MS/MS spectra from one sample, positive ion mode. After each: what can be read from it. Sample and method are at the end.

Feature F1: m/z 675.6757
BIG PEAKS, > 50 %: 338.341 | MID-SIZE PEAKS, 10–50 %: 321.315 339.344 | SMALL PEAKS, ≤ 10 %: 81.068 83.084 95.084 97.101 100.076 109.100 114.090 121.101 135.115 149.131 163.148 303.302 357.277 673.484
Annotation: The ion is C44H87N2O2+. Estimated probability 0.99. Retention 7.7 min.
Fragment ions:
  303.302: C22H39+
  321.315: C22H41O+
  338.341: C22H44NO+

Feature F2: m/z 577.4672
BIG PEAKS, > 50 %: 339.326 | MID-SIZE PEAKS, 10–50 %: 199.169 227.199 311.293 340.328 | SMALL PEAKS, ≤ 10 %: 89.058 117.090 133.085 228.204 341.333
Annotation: C32H65O8+; most likely C32H64O8 as [M+H]+. No structure assigned. Estimated probability 0.90. Retention 8.0 min.
Fragment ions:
  199.169: C12H23O2+
  227.199: C14H27O2+
  311.293: C20H39O2+
  339.326: C22H43O2+
Structure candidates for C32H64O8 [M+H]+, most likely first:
  CCCCCCCCCCCCCCCCCCCC(=O)OCCOCCOCCOCCOCCOCCO (in silico), p=0.21
  other, p=0.79

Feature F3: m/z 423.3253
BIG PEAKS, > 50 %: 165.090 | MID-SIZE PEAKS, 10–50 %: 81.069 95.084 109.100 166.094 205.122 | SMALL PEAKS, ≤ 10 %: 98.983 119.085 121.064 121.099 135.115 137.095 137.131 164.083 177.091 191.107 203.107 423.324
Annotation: The ion is C29H43O2+. Estimated probability 1.00. Retention 8.1 min.
Fragment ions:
  81.069: C6H9+
  95.084: C7H11+
  109.100: C8H13+
  119.085: C9H11+
  121.064: C8H9O+
  121.099: C9H13+
  135.115: C10H15+
  137.095: C9H13O+
  137.131: C10H17+
  165.090: C10H13O2+
  177.091: C11H13O2+
  205.122: C13H17O2+
  423.324: C29H43O2+ precursor
Structure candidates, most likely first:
  Vatiquinone, CC(C)=CCCC(C)=CCCC(C)=CCCC(C)(O)CCC1=C(C)C(=O)C(C)=C(C)C1=O as [M+H-H2O]+, p=0.30
  CC(C)=CCCC(C)=CC=CC(C)=CCCC1(C)CCc2c(C)c(O)c(C)c(C)c2O1 as [M+H]+, p=0.10
  other, p=0.60

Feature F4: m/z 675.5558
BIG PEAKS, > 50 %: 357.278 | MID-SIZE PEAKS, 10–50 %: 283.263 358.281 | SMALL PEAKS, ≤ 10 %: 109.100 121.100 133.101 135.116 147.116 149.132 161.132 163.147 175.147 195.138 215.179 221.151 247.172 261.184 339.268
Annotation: The ion is C42H75O6+. Estimated probability 0.90. Retention 8.1 min.
Fragment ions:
  135.116: C10H15+
  161.132: C12H17+
  163.147: C12H19+
  215.179: C16H23+
  221.151: C14H21O2+
  283.263: C18H35O2+
  339.268: C24H35O+
  357.278: C24H37O2+

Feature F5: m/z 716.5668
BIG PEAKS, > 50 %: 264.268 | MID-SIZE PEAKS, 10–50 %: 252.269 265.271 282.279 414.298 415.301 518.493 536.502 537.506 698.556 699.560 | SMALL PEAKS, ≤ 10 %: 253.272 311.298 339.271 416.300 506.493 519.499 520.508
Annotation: [M+H]+ of C40H77NO9. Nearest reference: HexCer 34:1;O3; the fit is partial. Sum composition; the individual chains are not resolved. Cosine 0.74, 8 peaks. Retention 8.2 min.
Fragment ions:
  264.268: C18H34N+
  282.279: C18H36NO+
  518.493: C34H64NO2+
  520.508: C34H66NO2+
  536.502: C34H66NO3+
  698.556: C40H76NO8+ loss of H2O

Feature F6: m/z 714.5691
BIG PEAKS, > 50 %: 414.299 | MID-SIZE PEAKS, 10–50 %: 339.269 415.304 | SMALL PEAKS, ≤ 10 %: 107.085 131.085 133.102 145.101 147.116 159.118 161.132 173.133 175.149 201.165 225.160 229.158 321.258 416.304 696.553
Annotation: C44H76NO6+; most likely C44H75NO6 as [M+H]+. No structure assigned. Estimated probability 0.90. Retention 8.6 min.
Fragment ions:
  107.085: C8H11+
  147.116: C11H15+
  161.132: C12H17+
  229.158: C16H21O+
  414.299: C26H40NO3+
Structure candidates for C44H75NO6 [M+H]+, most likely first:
  CCCCCCCCC=CCCCCCCCC(=O)OC1CCC2(C)C(CCC3C2CC(O)C2(C)C(C(C)CCC(=O)NCC(=O)O)CCC32)C1 (in silico), p=0.14
  other, p=0.86

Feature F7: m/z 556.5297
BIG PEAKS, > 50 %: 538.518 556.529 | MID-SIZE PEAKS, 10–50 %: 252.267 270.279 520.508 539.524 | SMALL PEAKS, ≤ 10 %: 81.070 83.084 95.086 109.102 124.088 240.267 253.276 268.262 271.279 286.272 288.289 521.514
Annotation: C34H70NO4+; most likely C34H69NO4 as [M+H]+. No structure assigned. Estimated probability 0.97. Retention 8.7 min.
Fragment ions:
  95.086: C7H11+
  240.267: C16H34N+
  252.267: C17H34N+
  268.262: C17H34NO+
  270.279: C17H36NO+
  288.289: C17H38NO2+
  520.508: C34H66NO2+ loss of 2 H2O
  538.518: C34H68NO3+ loss of H2O
  556.529: C34H70NO4+ precursor

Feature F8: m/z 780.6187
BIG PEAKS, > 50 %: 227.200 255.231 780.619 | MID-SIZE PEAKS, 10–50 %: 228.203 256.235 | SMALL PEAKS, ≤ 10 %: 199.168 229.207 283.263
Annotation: C42H86NO11+; most likely C42H82O11 as [M+NH4]+. No structure assigned. Estimated probability 0.95. Retention 8.7 min.
Fragment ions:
  199.168: C12H23O2+
  227.200: C14H27O2+
  255.231: C16H31O2+
  780.619: C42H86NO11+ precursor
Structure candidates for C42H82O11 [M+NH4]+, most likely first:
  CCCCCCCCCCCCCC(=O)OCCOCCOCCOCCOCCOCCOCCOCCOC(=O)CCCCCCCCCCC (in silico), p=0.21
  other, p=0.79

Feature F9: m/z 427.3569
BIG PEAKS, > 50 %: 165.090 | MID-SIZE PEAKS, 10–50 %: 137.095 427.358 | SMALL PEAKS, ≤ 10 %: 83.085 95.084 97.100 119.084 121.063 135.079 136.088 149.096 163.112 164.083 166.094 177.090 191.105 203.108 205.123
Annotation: The ion is C29H47O2+. Likely class: Prenol lipids. Estimated probability 0.94. Retention 8.7 min.
Fragment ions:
  137.095: C9H13O+
  149.096: C10H13O+
  165.090: C10H13O2+
  177.090: C11H13O2+
  427.358: C29H47O2+ precursor
Structure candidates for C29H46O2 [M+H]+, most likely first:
  CC(C)=CCCC(C)=CCCC(C)CCCC1(C)CCc2c(C)c(O)c(C)c(C)c2O1, p=0.29
  other, p=0.71

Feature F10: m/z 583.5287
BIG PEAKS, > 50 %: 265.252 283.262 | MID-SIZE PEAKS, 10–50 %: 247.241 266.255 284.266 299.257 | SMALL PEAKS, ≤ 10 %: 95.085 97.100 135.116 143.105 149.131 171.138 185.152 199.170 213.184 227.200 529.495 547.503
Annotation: The ion is C36H71O5+. Likely class: Fatty Acyls. Estimated probability 0.99. Retention 8.9 min.
Fragment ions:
  95.085: C7H11+
  97.100: C7H13+
  135.116: C10H15+
  143.105: C8H15O2+
  149.131: C11H17+
  171.138: C10H19O2+
  185.152: C11H21O2+
  213.184: C13H25O2+
  227.200: C14H27O2+
  247.241: C18H31+
  265.252: C18H33O+
  283.262: C18H35O2+
  299.257: C18H35O3+
  529.495: C36H65O2+ loss of 3 H2O
  547.503: C36H67O3+ loss of 2 H2O

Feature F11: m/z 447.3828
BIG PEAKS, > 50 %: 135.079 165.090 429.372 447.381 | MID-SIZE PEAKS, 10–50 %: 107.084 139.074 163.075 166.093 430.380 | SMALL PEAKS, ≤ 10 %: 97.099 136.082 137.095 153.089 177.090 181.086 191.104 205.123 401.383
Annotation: The ion is C29H51O3+. Estimated probability 1.00. Retention 8.9 min.
Fragment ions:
  107.084: C8H11+
  135.079: C9H11O+
  137.095: C9H13O+
  139.074: C8H11O2+
  153.089: C9H13O2+
  163.075: C10H11O2+
  165.090: C10H13O2+
  177.090: C11H13O2+
  191.104: C12H15O2+
  429.372: C29H49O2+ loss of H2O
  430.380: C29H50O2+•
  447.381: C29H51O3+ precursor

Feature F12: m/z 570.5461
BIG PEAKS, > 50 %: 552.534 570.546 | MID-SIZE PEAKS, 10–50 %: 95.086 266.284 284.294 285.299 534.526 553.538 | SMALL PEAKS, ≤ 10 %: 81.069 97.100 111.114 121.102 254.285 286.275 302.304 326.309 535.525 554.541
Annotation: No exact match. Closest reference: Cer 34:0;O3 ([M+H]+ 556.5299), shifted by +14.0157 (+CH2). Likely C35H71NO4, observed as [M+H]+. Likely change: one more CH2 (methylated form or homolog). The formula is firmer than the structure. Retention 8.9 min.
Fragment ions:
  97.100: C7H13+
  266.284: C18H36N+
  284.294: C18H38NO+
  302.304: C18H40NO2+
  552.534: C35H70NO3+ loss of H2O
  570.546: C35H72NO4+ precursor

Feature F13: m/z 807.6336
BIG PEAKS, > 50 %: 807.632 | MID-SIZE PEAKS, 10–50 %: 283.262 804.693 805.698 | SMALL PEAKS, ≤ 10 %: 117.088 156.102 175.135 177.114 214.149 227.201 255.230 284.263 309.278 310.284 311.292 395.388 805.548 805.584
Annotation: Unassigned. Retention 9.0 min.

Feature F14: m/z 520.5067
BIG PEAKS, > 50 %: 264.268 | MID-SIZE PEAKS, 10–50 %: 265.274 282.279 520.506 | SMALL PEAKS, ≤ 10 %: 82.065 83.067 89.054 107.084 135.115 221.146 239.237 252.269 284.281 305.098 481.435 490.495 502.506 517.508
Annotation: The ion is C34H66NO2+. Likely class: Sphingolipids. Estimated probability 1.00. Retention 9.3 min.
Fragment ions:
  82.065: C5H8N+
  264.268: C18H34N+
  282.279: C18H36NO+
  490.495: C33H64NO+ loss of CH2O
  520.506: C34H66NO2+ precursor

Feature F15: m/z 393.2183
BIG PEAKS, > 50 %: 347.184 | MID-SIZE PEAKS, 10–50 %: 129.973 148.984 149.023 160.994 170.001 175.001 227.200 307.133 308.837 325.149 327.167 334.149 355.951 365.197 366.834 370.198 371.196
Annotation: No confident match or formula. Retention 10.6 min.

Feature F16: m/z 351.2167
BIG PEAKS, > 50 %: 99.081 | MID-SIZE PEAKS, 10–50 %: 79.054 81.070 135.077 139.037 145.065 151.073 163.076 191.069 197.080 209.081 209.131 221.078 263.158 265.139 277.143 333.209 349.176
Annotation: C20H31O5+; most likely C20H30O5 as [M+H]+. No structure assigned. Estimated probability 0.92. Retention 11.7 min.
Fragment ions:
  79.054: C6H7+
  81.070: C6H9+
  99.081: C6H11O+
  139.037: C7H7O3+
  145.065: C10H9O+
  191.069: C11H11O3+
  197.080: C10H13O4+
  221.078: C12H13O4+
  277.143: C16H21O4+ loss of C4H10O
Structure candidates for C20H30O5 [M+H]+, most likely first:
  CC(C)=CCC1C(=O)C(C(=O)C(C)C)=C(O)C1(O)C(O)C=CC(C)C, p=0.40
  other, p=0.60

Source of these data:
Species: Homo sapiens
Acquired on: maXis
Preparation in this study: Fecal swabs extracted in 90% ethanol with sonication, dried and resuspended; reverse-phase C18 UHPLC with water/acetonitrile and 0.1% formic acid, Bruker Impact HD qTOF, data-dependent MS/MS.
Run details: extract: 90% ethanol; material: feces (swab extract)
Dataset: AMG 500 09202016
Tags: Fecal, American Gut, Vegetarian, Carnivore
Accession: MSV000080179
